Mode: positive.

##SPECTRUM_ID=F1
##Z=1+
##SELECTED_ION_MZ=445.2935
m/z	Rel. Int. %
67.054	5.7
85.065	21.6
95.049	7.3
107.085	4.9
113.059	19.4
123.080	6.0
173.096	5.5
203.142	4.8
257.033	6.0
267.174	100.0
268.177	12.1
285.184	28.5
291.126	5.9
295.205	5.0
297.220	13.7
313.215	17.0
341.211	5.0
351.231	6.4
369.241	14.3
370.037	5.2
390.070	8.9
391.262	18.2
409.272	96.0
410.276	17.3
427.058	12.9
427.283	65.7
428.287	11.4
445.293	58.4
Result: Ion formula C27H41O5+; adduct and structure open. Retention time: 5.7 min.
Assigned peaks: 67.054: C5H7+; 85.065: C5H9O+; 95.049: C6H7O+; 107.085: C8H11+; 113.059: C6H9O2+; 123.080: C8H11O+; 173.096: C12H13O+; 203.142: C14H19O+; 267.174: C19H23O+ (C8H18O4 lost); 285.184: C19H25O2+ (C8H16O3 lost); 295.205: C21H27O+ (C6H14O4 lost); 297.220: C21H29O+ (C6H12O4 lost); 313.215: C21H29O2+ (C6H12O3 lost); 341.211: C22H29O3+ (C5H12O2 lost); 351.231: C24H31O2+ (C3H10O3 lost); 369.241: C24H33O3+ (C3H8O2 lost); 391.262: C27H35O2+ (3 H2O lost); 409.272: C27H37O3+ (2 H2O lost); 427.283: C27H39O4+ (H2O lost); 445.293: C27H41O5+ (precursor)

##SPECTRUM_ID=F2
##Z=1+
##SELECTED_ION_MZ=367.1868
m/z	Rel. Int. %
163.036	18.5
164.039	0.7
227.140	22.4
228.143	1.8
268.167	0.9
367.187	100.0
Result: C21H28NaO4+; most likely C21H28O4 as [M+Na]+. No structure assigned. Retention time: 5.7 min.
Chance of each structure for C21H28O4 [M+Na]+: CC1CC(=O)C2=C(O1)OC1(C)CCC3C(C)(C)C=CC(=O)C3(C)C1C2 (16%); CC1CC2=C(CC3C(C)(CCC4C(C)(C)C=CC(=O)C43C)O2)C(=O)O1 (9%); CC(C=O)=CCCC(C)C1=CCC2(C)OC3=C(CC12)C(=O)CCC3O (5%); other (70%)
Assigned peaks: 163.036: C7H8NaO3+; 227.140: C14H20NaO+ (C7H8O3 lost); 367.187: C21H28NaO4+ (precursor)

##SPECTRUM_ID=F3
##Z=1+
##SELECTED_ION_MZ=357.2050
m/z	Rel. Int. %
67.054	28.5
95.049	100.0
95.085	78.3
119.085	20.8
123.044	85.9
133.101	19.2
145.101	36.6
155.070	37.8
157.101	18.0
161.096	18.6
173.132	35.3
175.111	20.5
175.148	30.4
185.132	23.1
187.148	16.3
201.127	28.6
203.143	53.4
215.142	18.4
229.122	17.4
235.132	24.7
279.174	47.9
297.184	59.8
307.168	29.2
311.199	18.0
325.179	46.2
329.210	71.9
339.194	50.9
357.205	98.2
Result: Ion formula C22H29O4+; adduct and structure open. Likely class: Prenol lipids. Retention time: 5.6 min.
Assigned peaks: 67.054: C5H7+; 95.049: C6H7O+; 95.085: C7H11+; 119.085: C9H11+; 123.044: C7H7O2+; 133.101: C10H13+; 145.101: C11H13+; 155.070: C8H11O3+; 157.101: C12H13+; 161.096: C11H13O+ (C11H16O3 lost); 173.132: C13H17+ (C9H12O4 lost); 175.111: C12H15O+ (C10H14O3 lost); 175.148: C13H19+ (C9H10O4 lost); 185.132: C14H17+ (C8H12O4 lost); 187.148: C14H19+ (C8H10O4 lost); 201.127: C14H17O+ (C8H12O3 lost); 203.143: C14H19O+ (C8H10O3 lost); 215.142: C15H19O+ (C7H10O3 lost); 229.122: C15H17O2+ (C7H12O2 lost); 235.132: C14H19O3+ (C8H10O lost); 279.174: C20H23O+ (C2H6O3 lost); 297.184: C20H25O2+ (C2H4O2 lost); 307.168: C21H23O2+ (CH6O2 lost); 311.199: C21H27O2+ (CH2O2 lost); 325.179: C21H25O3+ (CH4O lost); 329.210: C21H29O3+ (CO lost); 339.194: C22H27O3+ (H2O lost); 357.205: C22H29O4+ (precursor)

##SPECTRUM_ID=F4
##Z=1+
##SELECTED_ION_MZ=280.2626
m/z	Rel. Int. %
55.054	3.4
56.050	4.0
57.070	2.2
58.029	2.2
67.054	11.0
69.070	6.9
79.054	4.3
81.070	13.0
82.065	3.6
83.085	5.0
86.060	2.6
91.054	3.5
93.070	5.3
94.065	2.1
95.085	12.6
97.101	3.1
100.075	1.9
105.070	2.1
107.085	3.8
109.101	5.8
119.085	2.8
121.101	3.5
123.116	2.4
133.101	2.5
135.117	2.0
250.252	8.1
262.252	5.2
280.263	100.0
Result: Ion formula C18H34NO+; adduct and structure open. Retention time: 5.8 min.
Assigned peaks: 55.054: C4H7+; 56.050: C3H6N+; 57.070: C4H9+; 58.029: C2H4NO+; 67.054: C5H7+; 69.070: C5H9+; 79.054: C6H7+; 81.070: C6H9+ (C12H25NO lost); 82.065: C5H8N+ (C13H26O lost); 83.085: C6H11+ (C12H23NO lost); 86.060: C4H8NO+ (C14H26 lost); 91.054: C7H7+ (C11H27NO lost); 93.070: C7H9+ (C11H25NO lost); 94.065: C6H8N+ (C12H26O lost); 95.085: C7H11+ (C11H23NO lost); 97.101: C7H13+ (C11H21NO lost); 100.075: C5H10NO+ (C13H24 lost); 105.070: C8H9+ (C10H25NO lost); 107.085: C8H11+ (C10H23NO lost); 109.101: C8H13+ (C10H21NO lost); 119.085: C9H11+ (C9H23NO lost); 123.116: C9H15+ (C9H19NO lost); 133.101: C10H13+ (C8H21NO lost); 135.117: C10H15+ (C8H19NO lost); 250.252: C17H32N+ (CH2O lost); 262.252: C18H32N+ (H2O lost); 280.263: C18H34NO+ (precursor)

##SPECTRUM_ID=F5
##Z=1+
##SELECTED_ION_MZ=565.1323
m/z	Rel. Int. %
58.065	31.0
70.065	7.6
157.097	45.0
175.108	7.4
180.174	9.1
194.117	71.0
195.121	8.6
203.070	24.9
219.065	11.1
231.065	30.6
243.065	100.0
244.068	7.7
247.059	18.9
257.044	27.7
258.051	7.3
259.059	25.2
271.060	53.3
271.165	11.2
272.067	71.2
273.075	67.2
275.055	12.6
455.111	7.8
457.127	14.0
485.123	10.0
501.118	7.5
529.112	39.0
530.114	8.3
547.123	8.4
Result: C29H25O12+; most likely C29H24O12 as [M+H]+. No structure assigned. Retention time: 5.8 min.
Assigned peaks: 203.070: C12H11O3+; 219.065: C12H11O4+; 231.065: C13H11O4+; 243.065: C14H11O4+; 247.059: C13H11O5+; 257.044: C14H9O5+; 259.059: C14H11O5+; 271.060: C15H11O5+; 272.067: C15H12O5+•; 273.075: C15H13O5+; 275.055: C14H11O6+; 455.111: C27H19O7+ (C2H6O5 lost); 457.127: C27H21O7+ (C2H4O5 lost); 485.123: C28H21O8+ (CH4O4 lost); 501.118: C28H21O9+ (CH2O2 + H2O lost); 529.112: C29H21O10+ (2 H2O lost); 547.123: C29H23O11+ (H2O lost)

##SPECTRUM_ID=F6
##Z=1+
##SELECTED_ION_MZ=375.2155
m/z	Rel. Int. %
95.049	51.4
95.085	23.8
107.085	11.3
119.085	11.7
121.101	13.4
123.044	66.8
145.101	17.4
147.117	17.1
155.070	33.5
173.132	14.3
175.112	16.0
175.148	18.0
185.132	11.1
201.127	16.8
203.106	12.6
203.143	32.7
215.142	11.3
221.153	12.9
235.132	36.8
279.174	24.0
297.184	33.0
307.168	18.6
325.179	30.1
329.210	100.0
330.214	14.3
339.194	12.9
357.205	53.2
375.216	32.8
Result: Ion formula C22H31O5+; adduct and structure open. Likely class: Prenol lipids. Retention time: 5.5 min.
Assigned peaks: 95.049: C6H7O+; 95.085: C7H11+; 107.085: C8H11+; 119.085: C9H11+; 123.044: C7H7O2+; 145.101: C11H13+; 147.117: C11H15+; 155.070: C8H11O3+; 173.132: C13H17+; 175.112: C12H15O+; 175.148: C13H19+; 185.132: C14H17+ (C8H14O5 lost); 201.127: C14H17O+ (C8H14O4 lost); 203.106: C13H15O2+ (C9H16O3 lost); 203.143: C14H19O+ (C8H12O4 lost); 215.142: C15H19O+ (C7H12O4 lost); 221.153: C14H21O2+ (C8H10O3 lost); 235.132: C14H19O3+ (C8H12O2 lost); 279.174: C20H23O+ (C2H8O4 lost); 297.184: C20H25O2+ (C2H6O3 lost); 307.168: C21H23O2+ (CH8O3 lost); 325.179: C21H25O3+ (CH6O2 lost); 329.210: C21H29O3+ (CH2O2 lost); 339.194: C22H27O3+ (2 H2O lost); 357.205: C22H29O4+ (H2O lost); 375.216: C22H31O5+ (precursor)

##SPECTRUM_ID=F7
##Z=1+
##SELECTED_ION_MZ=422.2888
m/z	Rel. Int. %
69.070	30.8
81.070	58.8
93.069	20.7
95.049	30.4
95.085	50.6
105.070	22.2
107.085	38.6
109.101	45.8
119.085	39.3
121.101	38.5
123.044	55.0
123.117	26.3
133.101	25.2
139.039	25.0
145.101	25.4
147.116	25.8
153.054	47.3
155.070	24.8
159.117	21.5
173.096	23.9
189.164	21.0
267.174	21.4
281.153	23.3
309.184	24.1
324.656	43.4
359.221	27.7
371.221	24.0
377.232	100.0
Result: Ion formula C24H40NO5+; adduct and structure open. Retention time: 5.7 min.
Assigned peaks: 69.070: C5H9+; 81.070: C6H9+; 93.069: C7H9+; 95.049: C6H7O+; 95.085: C7H11+; 105.070: C8H9+; 107.085: C8H11+; 109.101: C8H13+; 119.085: C9H11+; 123.044: C7H7O2+; 123.117: C9H15+; 133.101: C10H13+; 139.039: C7H7O3+; 145.101: C11H13+; 147.116: C11H15+; 153.054: C8H9O3+; 155.070: C8H11O3+; 159.117: C12H15+; 173.096: C12H13O+; 189.164: C14H21+; 309.184: C21H25O2+ (C3H15NO3 lost); 359.221: C22H31O4+ (C2H9NO lost); 377.232: C22H33O5+ (C2H7N lost)

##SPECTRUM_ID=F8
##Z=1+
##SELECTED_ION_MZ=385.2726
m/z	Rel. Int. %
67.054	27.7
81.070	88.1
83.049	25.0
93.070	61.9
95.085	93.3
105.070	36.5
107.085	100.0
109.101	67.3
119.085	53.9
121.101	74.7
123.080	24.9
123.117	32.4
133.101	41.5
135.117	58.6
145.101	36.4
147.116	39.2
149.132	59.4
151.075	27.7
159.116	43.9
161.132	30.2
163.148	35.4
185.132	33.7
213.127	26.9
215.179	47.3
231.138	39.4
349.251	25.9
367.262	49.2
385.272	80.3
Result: Ion formula C25H37O3+; adduct and structure open. Likely class: Prenol lipids. Retention time: 5.6 min.
Assigned peaks: 67.054: C5H7+; 81.070: C6H9+; 83.049: C5H7O+; 93.070: C7H9+; 95.085: C7H11+; 105.070: C8H9+; 107.085: C8H11+; 109.101: C8H13+; 119.085: C9H11+; 123.080: C8H11O+; 123.117: C9H15+; 133.101: C10H13+; 135.117: C10H15+; 145.101: C11H13+; 147.116: C11H15+; 149.132: C11H17+; 151.075: C9H11O2+; 159.116: C12H15+; 161.132: C12H17+; 163.148: C12H19+; 185.132: C14H17+; 213.127: C15H17O+ (C10H20O2 lost); 215.179: C16H23+ (C9H14O3 lost); 231.138: C15H19O2+ (C10H18O lost); 349.251: C25H33O+ (2 H2O lost); 367.262: C25H35O2+ (H2O lost); 385.272: C25H37O3+ (precursor)

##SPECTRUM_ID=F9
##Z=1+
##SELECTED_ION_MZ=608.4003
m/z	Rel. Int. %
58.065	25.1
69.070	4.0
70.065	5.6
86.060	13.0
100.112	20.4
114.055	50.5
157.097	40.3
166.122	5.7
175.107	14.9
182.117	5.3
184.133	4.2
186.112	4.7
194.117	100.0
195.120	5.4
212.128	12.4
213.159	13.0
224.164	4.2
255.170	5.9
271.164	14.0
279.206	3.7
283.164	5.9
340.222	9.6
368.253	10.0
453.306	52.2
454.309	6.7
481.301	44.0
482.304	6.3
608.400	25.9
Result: Ion formula C31H54N5O7+; adduct and structure open. Likely class: Peptidomimetics. Retention time: 5.7 min.
Assigned peaks: 58.065: C3H8N+; 70.065: C4H8N+; 86.060: C4H8NO+; 100.112: C6H14N+; 114.055: C5H8NO2+; 157.097: C7H13N2O2+; 166.122: C10H16NO+; 175.107: C7H15N2O3+; 182.117: C10H16NO2+; 184.133: C10H18NO2+; 186.112: C9H16NO3+; 194.117: C11H16NO2+; 212.128: C11H18NO3+; 213.159: C11H21N2O2+; 224.164: C13H22NO2+; 255.170: C13H23N2O3+; 271.164: C13H23N2O4+; 283.164: C14H23N2O4+; 340.222: C17H30N3O4+; 368.253: C19H34N3O4+; 453.306: C23H41N4O5+ (C8H13NO2 lost); 481.301: C24H41N4O6+ (C7H13NO lost); 608.400: C31H54N5O7+ (precursor)

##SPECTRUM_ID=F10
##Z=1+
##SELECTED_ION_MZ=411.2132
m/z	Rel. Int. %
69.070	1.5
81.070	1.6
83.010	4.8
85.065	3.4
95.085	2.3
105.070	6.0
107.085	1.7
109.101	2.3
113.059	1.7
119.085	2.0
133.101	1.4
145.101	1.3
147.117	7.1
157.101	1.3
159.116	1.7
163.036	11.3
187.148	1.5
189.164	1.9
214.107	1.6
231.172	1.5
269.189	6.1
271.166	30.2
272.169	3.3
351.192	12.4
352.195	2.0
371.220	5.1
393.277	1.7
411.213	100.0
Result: C23H32NaO5+; most likely C23H32O5 as [M+Na]+. No structure assigned. Retention time: 5.6 min.
Assigned peaks: 69.070: C5H9+; 81.070: C6H9+; 83.010: C2H4NaO2+; 85.065: C5H9O+; 95.085: C7H11+; 105.070: C8H9+; 107.085: C8H11+; 109.101: C8H13+; 113.059: C6H9O2+; 119.085: C9H11+; 133.101: C10H13+; 145.101: C11H13+; 147.117: C11H15+; 157.101: C12H13+; 159.116: C12H15+; 163.036: C7H8NaO3+; 187.148: C14H19+; 189.164: C14H21+; 231.172: C14H24NaO+ (C9H8O4 lost); 269.189: C19H25O+ (C4H7NaO4 lost); 271.166: C16H24NaO2+ (C7H8O3 lost); 351.192: C21H28NaO3+ (C2H4O2 lost); 411.213: C23H32NaO5+ (precursor)

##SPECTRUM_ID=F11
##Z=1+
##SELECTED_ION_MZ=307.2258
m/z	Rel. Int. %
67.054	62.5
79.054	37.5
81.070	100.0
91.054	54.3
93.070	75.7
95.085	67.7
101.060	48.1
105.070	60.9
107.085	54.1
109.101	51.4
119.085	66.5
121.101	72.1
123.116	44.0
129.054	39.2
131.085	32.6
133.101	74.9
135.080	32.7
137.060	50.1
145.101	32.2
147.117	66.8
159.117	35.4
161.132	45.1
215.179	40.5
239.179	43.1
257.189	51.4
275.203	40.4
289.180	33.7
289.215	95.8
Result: Ion formula C19H31O3+; adduct and structure open. Retention time: 5.7 min.
Assigned peaks: 67.054: C5H7+; 79.054: C6H7+; 81.070: C6H9+; 91.054: C7H7+; 93.070: C7H9+; 95.085: C7H11+; 101.060: C5H9O2+; 105.070: C8H9+; 107.085: C8H11+; 109.101: C8H13+ (C11H18O3 lost); 119.085: C9H11+ (C10H20O3 lost); 123.116: C9H15+ (C10H16O3 lost); 129.054: C6H9O3+ (C13H22 lost); 131.085: C10H11+ (C9H20O3 lost); 133.101: C10H13+ (C9H18O3 lost); 135.080: C9H11O+ (C10H20O2 lost); 137.060: C8H9O2+ (C11H22O lost); 145.101: C11H13+ (C8H18O3 lost); 147.117: C11H15+ (C8H16O3 lost); 159.117: C12H15+ (C7H16O3 lost); 161.132: C12H17+ (C7H14O3 lost); 215.179: C16H23+ (C3H8O3 lost); 239.179: C18H23+ (CH8O3 lost); 257.189: C18H25O+ (CH6O2 lost); 289.215: C19H29O2+ (H2O lost)

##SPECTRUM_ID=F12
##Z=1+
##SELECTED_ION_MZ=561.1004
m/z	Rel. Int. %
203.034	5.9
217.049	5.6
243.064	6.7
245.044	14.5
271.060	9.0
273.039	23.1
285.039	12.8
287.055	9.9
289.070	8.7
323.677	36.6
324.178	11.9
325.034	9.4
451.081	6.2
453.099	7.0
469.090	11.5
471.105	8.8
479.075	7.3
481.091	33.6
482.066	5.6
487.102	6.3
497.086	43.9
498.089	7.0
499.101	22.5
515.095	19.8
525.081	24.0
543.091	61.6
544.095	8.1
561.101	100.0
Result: C29H21O12+; most likely C29H20O12 as [M+H]+. No structure assigned. Retention time: 5.8 min.
Chance of each structure for C29H20O12 [M+H]+: Alternarlactone B, COc1cc(O)c2c(c1)C1=CC(=O)C3(O)Oc4c(O)cc5oc(=O)c6c(O)cc(OC)cc6c5c4C3C1(C)OC2=O (13%); Verrulactone E, COc1cc(O)c2c(c1)C1=CC(=O)C3(O)c4c(OC)cc(O)c5c(=O)oc6cc(O)c(O)c(c6c45)C3C1(C)OC2=O (10%); other (77%)
Assigned peaks: 203.034: C11H7O4+; 217.049: C12H9O4+; 243.064: C14H11O4+; 245.044: C13H9O5+; 271.060: C15H11O5+; 273.039: C14H9O6+; 285.039: C15H9O6+; 287.055: C15H11O6+; 289.070: C15H13O6+; 325.034: C17H9O7+; 451.081: C27H15O7+ (C2H6O5 lost); 469.090: C27H17O8+ (C2H4O4 lost); 479.075: C28H15O8+ (CH6O4 lost); 481.091: C28H17O8+ (CH4O4 lost); 487.102: C27H19O9+ (C2H2O3 lost); 497.086: C28H17O9+ (CH2O2 + H2O lost); 499.101: C28H19O9+ (CH2O3 lost); 515.095: C28H19O10+ (CH2O2 lost); 525.081: C29H17O10+ (2 H2O lost); 543.091: C29H19O11+ (H2O lost); 561.101: C29H21O12+ (precursor)

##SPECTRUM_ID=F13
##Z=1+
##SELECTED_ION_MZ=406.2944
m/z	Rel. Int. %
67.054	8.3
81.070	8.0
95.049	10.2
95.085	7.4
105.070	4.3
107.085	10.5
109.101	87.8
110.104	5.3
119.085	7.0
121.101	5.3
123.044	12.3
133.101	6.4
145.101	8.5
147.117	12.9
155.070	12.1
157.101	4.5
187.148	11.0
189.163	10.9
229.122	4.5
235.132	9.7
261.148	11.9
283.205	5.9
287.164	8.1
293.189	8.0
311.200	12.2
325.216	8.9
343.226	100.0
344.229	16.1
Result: C24H40NO4+; most likely C24H36O4 as [M+NH4]+. No structure assigned. Likely class: Prenol lipids. Retention time: 5.6 min.
Assigned peaks: 67.054: C5H7+; 81.070: C6H9+; 95.049: C6H7O+; 95.085: C7H11+; 105.070: C8H9+; 107.085: C8H11+; 109.101: C8H13+; 119.085: C9H11+; 123.044: C7H7O2+; 133.101: C10H13+; 145.101: C11H13+; 147.117: C11H15+; 155.070: C8H11O3+; 157.101: C12H13+; 187.148: C14H19+; 189.163: C14H21+; 235.132: C14H19O3+ (C10H21NO lost); 261.148: C16H21O3+ (C8H19NO lost); 293.189: C21H25O+ (C3H15NO3 lost); 311.200: C21H27O2+ (C3H13NO2 lost); 325.216: C22H29O2+ (C2H11NO2 lost); 343.226: C22H31O3+ (C2H9NO lost)

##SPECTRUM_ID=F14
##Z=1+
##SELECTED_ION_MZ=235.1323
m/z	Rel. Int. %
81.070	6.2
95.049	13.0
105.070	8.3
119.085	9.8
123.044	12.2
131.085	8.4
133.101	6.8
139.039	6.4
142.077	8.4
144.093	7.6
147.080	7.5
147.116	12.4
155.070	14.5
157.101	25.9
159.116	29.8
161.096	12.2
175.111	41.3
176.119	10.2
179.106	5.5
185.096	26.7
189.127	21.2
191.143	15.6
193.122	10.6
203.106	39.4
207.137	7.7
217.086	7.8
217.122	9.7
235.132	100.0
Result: Ion formula C14H19O3+; adduct and structure open. Likely class: Pyrans. Retention time: 5.6 min.
Assigned peaks: 81.070: C6H9+ (C8H10O3 lost); 95.049: C6H7O+ (C8H12O2 lost); 105.070: C8H9+ (C6H10O3 lost); 119.085: C9H11+ (C5H8O3 lost); 123.044: C7H7O2+ (C7H12O lost); 131.085: C10H11+ (C4H8O3 lost); 133.101: C10H13+ (C4H6O3 lost); 139.039: C7H7O3+ (C7H12 lost); 142.077: C11H10+•; 144.093: C11H12+•; 147.080: C10H11O+ (C4H8O2 lost); 147.116: C11H15+ (C3H4O3 lost); 155.070: C8H11O3+ (C6H8 lost); 157.101: C12H13+ (C2H6O3 lost); 159.116: C12H15+ (C2H4O3 lost); 161.096: C11H13O+ (C3H6O2 lost); 175.111: C12H15O+ (C2H4O2 lost); 176.119: C12H16O+•; 179.106: C11H15O2+ (C3H4O lost); 185.096: C13H13O+ (CH6O2 lost); 189.127: C13H17O+ (CH2O2 lost); 191.143: C13H19O+ (CO2 lost); 193.122: C12H17O2+ (C2H2O lost); 203.106: C13H15O2+ (CH4O lost); 207.137: C13H19O2+ (CO lost); 217.122: C14H17O2+ (H2O lost); 235.132: C14H19O3+ (precursor)

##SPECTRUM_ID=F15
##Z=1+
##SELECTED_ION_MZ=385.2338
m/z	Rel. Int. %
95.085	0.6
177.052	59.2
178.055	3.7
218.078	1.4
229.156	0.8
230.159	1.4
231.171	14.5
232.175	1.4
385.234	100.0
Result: C22H34NaO4+; most likely C22H34O4 as [M+Na]+. No structure assigned. Likely class: Prenol lipids. Retention time: 5.8 min.
Chance of each structure for C22H34O4 [M+Na]+: Bicycloalternarene 5, COC1CCC(=O)C(CC2C(C(C)=CCC=C(C)C)CCC2(C)O)=C1O (7%); Tricycloalternarene 11b, COC1CCC2=C(CC3C(C(C)CCCC(C)CO)=CCC3(C)O2)C1=O (5%); Tricycloalternarene 11a, COC1CCC(=O)C2=C1OC1(C)CC=C(C(C)CCCC(C)CO)C1C2 (3%); other (85%)
Assigned peaks: 177.052: C8H10NaO3+; 231.171: C14H24NaO+ (C8H10O3 lost); 385.234: C22H34NaO4+ (precursor)

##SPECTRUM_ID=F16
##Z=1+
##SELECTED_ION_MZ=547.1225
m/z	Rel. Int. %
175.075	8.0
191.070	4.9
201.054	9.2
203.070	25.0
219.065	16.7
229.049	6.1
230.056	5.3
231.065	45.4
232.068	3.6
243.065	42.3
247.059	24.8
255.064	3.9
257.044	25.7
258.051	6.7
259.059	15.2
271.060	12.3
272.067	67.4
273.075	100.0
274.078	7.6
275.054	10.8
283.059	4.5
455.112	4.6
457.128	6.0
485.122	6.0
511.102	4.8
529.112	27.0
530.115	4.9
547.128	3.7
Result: Ion formula C29H23O11+; adduct and structure open. Retention time: 5.6 min.
Assigned peaks: 175.075: C11H11O2+; 191.070: C11H11O3+; 201.054: C12H9O3+; 203.070: C12H11O3+; 219.065: C12H11O4+; 229.049: C13H9O4+; 231.065: C13H11O4+; 243.065: C14H11O4+; 247.059: C13H11O5+; 257.044: C14H9O5+; 259.059: C14H11O5+; 271.060: C15H11O5+; 272.067: C15H12O5+•; 273.075: C15H13O5+; 275.054: C14H11O6+; 283.059: C16H11O5+; 455.112: C27H19O7+ (C2H4O4 lost); 457.128: C27H21O7+ (C2H2O4 lost); 485.122: C28H21O8+ (CH2O3 lost); 511.102: C29H19O9+ (2 H2O lost); 529.112: C29H21O10+ (H2O lost); 547.128: C29H23O11+ (precursor)

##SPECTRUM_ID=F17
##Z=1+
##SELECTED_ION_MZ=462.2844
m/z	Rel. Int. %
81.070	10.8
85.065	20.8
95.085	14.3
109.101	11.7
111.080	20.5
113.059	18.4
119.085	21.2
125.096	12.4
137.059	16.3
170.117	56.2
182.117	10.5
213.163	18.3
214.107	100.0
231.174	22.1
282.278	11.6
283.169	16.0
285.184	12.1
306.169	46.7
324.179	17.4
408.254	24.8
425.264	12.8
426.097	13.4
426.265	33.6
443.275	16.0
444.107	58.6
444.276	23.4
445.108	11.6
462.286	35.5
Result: Ion formula C26H40NO6+; adduct and structure open. Retention time: 5.7 min.
Assigned peaks: 81.070: C6H9+; 85.065: C5H9O+; 95.085: C7H11+; 109.101: C8H13+; 111.080: C7H11O+; 113.059: C6H9O2+; 119.085: C9H11+; 125.096: C8H13O+; 137.059: C8H9O2+; 170.117: C9H16NO2+; 182.117: C10H16NO2+; 213.163: C16H21+; 214.107: C10H16NO4+; 231.174: C16H23O+; 282.278: C18H36NO+ (C8H4O5 lost); 283.169: C19H23O2+ (C7H17NO4 lost); 285.184: C19H25O2+ (C7H15NO4 lost); 306.169: C17H24NO4+ (C9H16O2 lost); 324.179: C17H26NO5+ (C9H14O lost); 462.286: C26H40NO6+ (precursor)

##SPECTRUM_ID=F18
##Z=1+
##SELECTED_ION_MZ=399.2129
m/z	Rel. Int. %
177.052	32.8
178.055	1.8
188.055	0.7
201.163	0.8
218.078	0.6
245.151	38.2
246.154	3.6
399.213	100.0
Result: C22H32NaO5+; most likely C22H32O5 as [M+Na]+. No structure assigned. Retention time: 5.7 min.
Assigned peaks: 177.052: C8H10NaO3+; 245.151: C14H22NaO2+ (C8H10O3 lost); 399.213: C22H32NaO5+ (precursor)

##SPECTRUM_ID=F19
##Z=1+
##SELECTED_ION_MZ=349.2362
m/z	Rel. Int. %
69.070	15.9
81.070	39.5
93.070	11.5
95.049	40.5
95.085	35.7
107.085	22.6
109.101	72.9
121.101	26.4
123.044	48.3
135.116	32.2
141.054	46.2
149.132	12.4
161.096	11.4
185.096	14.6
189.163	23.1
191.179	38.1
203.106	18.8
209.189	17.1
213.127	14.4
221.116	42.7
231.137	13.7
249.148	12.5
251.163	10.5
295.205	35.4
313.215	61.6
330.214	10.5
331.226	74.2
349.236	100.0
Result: Ion formula C21H33O4+; adduct and structure open. Likely class: Prenol lipids. Retention time: 5.7 min.
Assigned peaks: 69.070: C5H9+; 81.070: C6H9+; 93.070: C7H9+; 95.049: C6H7O+; 95.085: C7H11+; 107.085: C8H11+; 109.101: C8H13+; 123.044: C7H7O2+; 135.116: C10H15+; 141.054: C7H9O3+; 149.132: C11H17+; 161.096: C11H13O+ (C10H20O3 lost); 185.096: C13H13O+ (C8H20O3 lost); 189.163: C14H21+ (C7H12O4 lost); 191.179: C14H23+ (C7H10O4 lost); 203.106: C13H15O2+ (C8H18O2 lost); 209.189: C14H25O+ (C7H8O3 lost); 221.116: C13H17O3+ (C8H16O lost); 231.137: C15H19O2+ (C6H14O2 lost); 249.148: C15H21O3+ (C6H12O lost); 251.163: C15H23O3+ (C6H10O lost); 295.205: C21H27O+ (3 H2O lost); 313.215: C21H29O2+ (2 H2O lost); 331.226: C21H31O3+ (H2O lost); 349.236: C21H33O4+ (precursor)

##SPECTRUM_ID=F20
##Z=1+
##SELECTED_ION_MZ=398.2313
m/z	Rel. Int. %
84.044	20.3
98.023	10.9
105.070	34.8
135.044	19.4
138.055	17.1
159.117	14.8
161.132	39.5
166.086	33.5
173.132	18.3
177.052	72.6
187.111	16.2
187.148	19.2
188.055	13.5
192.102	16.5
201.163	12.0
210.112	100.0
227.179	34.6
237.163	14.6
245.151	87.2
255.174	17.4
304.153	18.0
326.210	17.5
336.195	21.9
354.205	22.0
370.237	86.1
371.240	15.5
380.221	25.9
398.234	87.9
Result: C24H32NO4+; most likely C24H31NO4 as [M+H]+. No structure assigned. Retention time: 5.7 min.
Chance of each structure for C24H31NO4 [M+H]+: Altercrasin E, CC=CC1C=C2C=CC3CC(C)CCC3C2(C)C(=O)C12C(=O)NC(C(C)O)C2=O (10%); CC=CC=CC1C=CC2CC(C)C=CC2C1(C)C(O)=C1C(=O)NC(C(C)O)C1=O (in silico) (10%); other (80%)
Assigned peaks: 84.044: C4H6NO+; 98.023: C4H4NO2+; 105.070: C8H9+; 135.044: C8H7O2+; 138.055: C7H8NO2+; 159.117: C12H15+; 161.132: C12H17+; 166.086: C9H12NO2+; 173.132: C13H17+; 187.111: C13H15O+; 187.148: C14H19+; 192.102: C11H14NO2+; 201.163: C15H21+ (C9H11NO4 lost); 210.112: C11H16NO3+ (C13H16O lost); 227.179: C17H23+ (C7H9NO4 lost); 237.163: C18H21+ (C6H11NO4 lost); 255.174: C18H23O+ (C6H9NO3 lost); 304.153: C17H22NO4+ (C7H10 lost); 326.210: C21H28NO2+ (C3H4O2 lost); 336.195: C22H26NO2+ (C2H6O2 lost); 354.205: C22H28NO3+ (C2H4O lost); 370.237: C23H32NO3+ (CO lost); 380.221: C24H30NO3+ (H2O lost); 398.234: C24H32NO4+ (precursor)

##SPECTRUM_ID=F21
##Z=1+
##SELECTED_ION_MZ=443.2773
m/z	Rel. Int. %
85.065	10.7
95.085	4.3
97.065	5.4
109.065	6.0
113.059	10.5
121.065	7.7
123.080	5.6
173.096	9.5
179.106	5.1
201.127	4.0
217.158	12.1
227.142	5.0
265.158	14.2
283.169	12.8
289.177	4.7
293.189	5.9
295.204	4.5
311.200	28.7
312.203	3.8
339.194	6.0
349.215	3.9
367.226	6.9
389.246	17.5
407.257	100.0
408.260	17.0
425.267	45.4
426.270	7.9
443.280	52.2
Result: Ion formula C27H39O5+; adduct and structure open. Retention time: 5.5 min.
Assigned peaks: 85.065: C5H9O+; 95.085: C7H11+; 97.065: C6H9O+; 109.065: C7H9O+; 113.059: C6H9O2+; 121.065: C8H9O+; 123.080: C8H11O+; 173.096: C12H13O+; 179.106: C11H15O2+; 217.158: C15H21O+; 227.142: C16H19O+; 265.158: C19H21O+ (C8H18O4 lost); 283.169: C19H23O2+ (C8H16O3 lost); 293.189: C21H25O+ (C6H14O4 lost); 295.204: C21H27O+ (C6H12O4 lost); 311.200: C21H27O2+ (C6H12O3 lost); 339.194: C22H27O3+ (C5H12O2 lost); 367.226: C24H31O3+ (C3H8O2 lost); 389.246: C27H33O2+ (3 H2O lost); 407.257: C27H35O3+ (2 H2O lost); 425.267: C27H37O4+ (H2O lost); 443.280: C27H39O5+ (precursor)

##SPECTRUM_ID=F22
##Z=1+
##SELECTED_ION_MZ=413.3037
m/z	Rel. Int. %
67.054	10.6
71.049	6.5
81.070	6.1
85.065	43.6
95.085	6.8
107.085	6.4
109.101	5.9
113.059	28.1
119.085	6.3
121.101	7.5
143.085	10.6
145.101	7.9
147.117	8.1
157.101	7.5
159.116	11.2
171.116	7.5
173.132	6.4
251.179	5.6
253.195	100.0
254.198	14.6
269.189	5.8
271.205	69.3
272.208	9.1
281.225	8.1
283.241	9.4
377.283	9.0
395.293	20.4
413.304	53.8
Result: Ion formula C27H41O3+; adduct and structure open. Likely class: Steroids and steroid derivatives. Retention time: 5.7 min.
Assigned peaks: 67.054: C5H7+; 71.049: C4H7O+; 81.070: C6H9+; 85.065: C5H9O+; 95.085: C7H11+; 107.085: C8H11+; 109.101: C8H13+; 113.059: C6H9O2+; 119.085: C9H11+; 143.085: C11H11+; 145.101: C11H13+; 147.117: C11H15+; 157.101: C12H13+; 159.116: C12H15+; 171.116: C13H15+; 173.132: C13H17+; 251.179: C19H23+ (C8H18O3 lost); 253.195: C19H25+ (C8H16O3 lost); 269.189: C19H25O+ (C8H16O2 lost); 271.205: C19H27O+ (C8H14O2 lost); 281.225: C21H29+ (C6H12O3 lost); 283.241: C21H31+ (C6H10O3 lost); 377.283: C27H37O+ (2 H2O lost); 395.293: C27H39O2+ (H2O lost); 413.304: C27H41O3+ (precursor)

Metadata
Sample origin: Alternaria
MS platform: Q Exactive
Run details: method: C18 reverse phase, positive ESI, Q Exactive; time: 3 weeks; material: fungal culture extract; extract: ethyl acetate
Data set: Chemical and Genetic Fungal Diversity
Repository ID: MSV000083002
